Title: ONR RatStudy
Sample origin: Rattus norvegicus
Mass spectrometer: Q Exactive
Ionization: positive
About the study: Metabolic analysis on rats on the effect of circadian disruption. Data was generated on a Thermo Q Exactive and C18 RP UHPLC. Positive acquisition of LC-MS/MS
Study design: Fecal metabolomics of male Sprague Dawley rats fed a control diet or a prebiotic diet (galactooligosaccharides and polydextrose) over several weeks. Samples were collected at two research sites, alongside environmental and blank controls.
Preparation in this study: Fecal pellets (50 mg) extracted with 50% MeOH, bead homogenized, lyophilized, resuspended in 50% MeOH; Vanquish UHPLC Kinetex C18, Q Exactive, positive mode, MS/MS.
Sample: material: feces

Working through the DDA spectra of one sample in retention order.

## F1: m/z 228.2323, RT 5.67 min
55.055 <9> (C4H7+)
57.070 <6> (C4H9+)
67.055 <3> (C5H7+)
69.070 <15> (C5H9+)
70.065 <12> (C4H8N+)
71.086 <4> (C5H11+)
81.070 <3> (C6H9+)
83.086 <11> (C6H11+)
84.081 <14> (C5H10N+)
95.086 <4> (C7H11+)
97.101 <7> (C7H13+)
98.096 <2> (C6H12N+)
109.101 <2> (C8H13+)
116.952 <2>
119.975 <3>
163.965 <5>
210.222 <2> (C14H28N+ (loss of H2O))
228.232 <100> (precursor)
Interpretation: The ion is C14H30NO+.

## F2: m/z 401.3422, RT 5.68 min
57.070 <16> (C4H9+)
69.070 <28> (C5H9+)
81.070 <45> (C6H9+)
83.086 <19> (C6H11+)
89.060 <26>
95.086 <78> (C7H11+)
97.065 <20> (C6H9O+)
107.085 <21> (C8H11+)
109.101 <53> (C8H13+)
121.065 <100> (C8H9O+)
121.101 <47>
123.117 <18> (C9H15+)
135.117 <44> (C10H15+)
138.091 <31>
149.133 <43> (C11H17+)
163.148 <25> (C12H19+)
383.330 <17> (C27H43O+ (loss of H2O))
401.343 <78> (precursor)
Interpretation: The ion is C27H45O2+.
Candidates, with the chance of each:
- CC(C=CCC(C)C1CCC2C3CCC4CCCCC4(C)C3CCC12C)=C(O)O as [M+H]+ 0.18
- CC(=CO)C(=O)CCC(C)C1CCC2C3CCC4CCCCC4(C)C3CCC12C as [M+H]+ 0.07
- C=CCOC(=O)CCC(C)C1CCC2C3CCC4CCCCC4(C)C3CCC12C as [M+H]+ 0.05
- 3beta-Hydroxy-5beta-cholestan-26-oic acid, CC(CCCC(C)C1CCC2C3CCC4CC(O)CCC4(C)C3CCC12C)C(=O)O as [M+H-H2O]+ 0.04
- something else 0.66

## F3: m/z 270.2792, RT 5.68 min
55.055 <1> (C4H7+)
57.070 <6> (C4H9+)
69.070 <3> (C5H9+)
70.065 <2> (C4H8N+)
71.086 <5> (C5H11+)
81.070 <2> (C6H9+)
83.086 <2> (C6H11+)
84.081 <1> (C5H10N+)
85.101 <1> (C6H13+)
95.086 <2> (C7H11+)
97.101 <2> (C7H13+)
102.091 <4> (C5H12NO+)
103.039 <2>
116.107 <2> (C6H14NO+)
158.154 <4> (C9H20NO+)
228.232 <28> (C14H30NO+ (loss of C3H6))
229.236 <6>
270.279 <100> (precursor)
Interpretation: C17H36NO+; most likely C17H35NO as [M+H]+. No structure assigned.

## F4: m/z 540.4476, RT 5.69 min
57.070 <22> (C4H9+)
71.086 <22> (C5H11+)
73.065 <4> (C4H9O+)
83.086 <4>
85.101 <15> (C6H13+)
87.044 <4> (C4H7O2+)
89.060 <100>
90.063 <4>
97.101 <5> (C7H13+)
109.101 <4> (C8H13+)
133.086 <53>
155.011 <4>
177.112 <16>
256.263 <6> (C16H34NO+)
311.294 <4>
327.201 <11> (C14H31O8+)
447.348 <5>
523.423 <4>
Interpretation: C28H62NO8+; most likely C28H58O8 as [M+NH4]+. No structure assigned. Class: Organooxygen compounds.
Candidates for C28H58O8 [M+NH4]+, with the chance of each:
- CCCCCCCCCCCCCCOCCOCCOCCOCCOCCOCCOCCO 0.48
- something else 0.52

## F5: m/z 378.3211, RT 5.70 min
57.070 <42> (C4H9+)
71.086 <26> (C5H11+)
73.029 <100> (C3H5O2+)
85.101 <18> (C6H13+)
87.044 <7> (C4H7O2+)
89.060 <38>
95.086 <5> (C7H11+)
133.086 <12>
151.096 <41> (C6H15O4+)
156.139 <14> (C9H18NO+)
161.081 <7> (C7H13O4+)
179.092 <17> (C7H15O5+)
Interpretation: C20H44NO5+; most likely C20H40O5 as [M+NH4]+. No structure assigned.
Candidates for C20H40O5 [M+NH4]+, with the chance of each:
- CCCCCCCCCCCCCOCCOCCOCCOC=O (in silico) 0.17
- something else 0.83

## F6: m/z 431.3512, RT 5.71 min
69.070 <22> (C5H9+)
81.070 <18> (C6H9+)
83.086 <16> (C6H11+)
89.060 <14>
95.086 <29> (C7H11+)
107.086 <37> (C8H11+)
109.101 <25> (C8H13+)
119.086 <100> (C9H11+)
135.080 <36> (C9H11O+)
149.096 <14> (C10H13O+)
163.112 <17> (C11H15O+)
177.127 <15> (C12H17O+)
289.252 <56> (C20H33O+)
290.255 <17>
395.331 <51> (C28H43O+ (loss of 2 H2O))
396.335 <15>
413.341 <42> (C28H45O2+ (loss of H2O))
414.346 <16>
Interpretation: Ion formula probably C28H47O3+.

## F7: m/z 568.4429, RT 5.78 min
57.070 <32> (C4H9+)
59.050 <12> (C3H7O+)
71.086 <30> (C5H11+)
73.029 <97> (C3H5O2+)
81.070 <6> (C6H9+)
85.101 <24> (C6H13+)
87.044 <14> (C4H7O2+)
89.060 <100> (C4H9O2+)
95.086 <6> (C7H11+)
109.101 <12> (C8H13+)
117.091 <7> (C6H13O2+)
133.086 <61> (C6H13O3+)
165.091 <27> (C10H13O2+)
177.112 <19> (C8H17O4+)
197.081 <5> (C10H13O4+)
282.278 <4> (C18H36NO+)
284.295 <12> (C18H38NO+)
327.200 <7> (C14H31O8+)
Interpretation: C29H62NO9+; most likely C29H58O9 as [M+NH4]+. No structure assigned.

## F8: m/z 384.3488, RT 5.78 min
57.070 <36> (C4H9+)
69.070 <40> (C5H9+)
71.086 <16> (C5H11+)
81.070 <59> (C6H9+)
83.086 <49> (C6H11+)
93.070 <14> (C7H9+)
95.086 <56> (C7H11+)
97.101 <40> (C7H13+)
99.092 <18>
100.076 <41> (C5H10NO+)
109.101 <45> (C8H13+)
123.117 <17> (C9H15+)
135.117 <38> (C10H15+)
149.132 <19> (C11H17+)
215.085 <20>
303.303 <32> (C22H39+ (loss of CH7NO3))
321.316 <19> (C22H41O+ (loss of CH5NO2))
338.342 <100> (C22H44NO+ (loss of CH2O2))
Interpretation: The ion is C23H46NO3+.
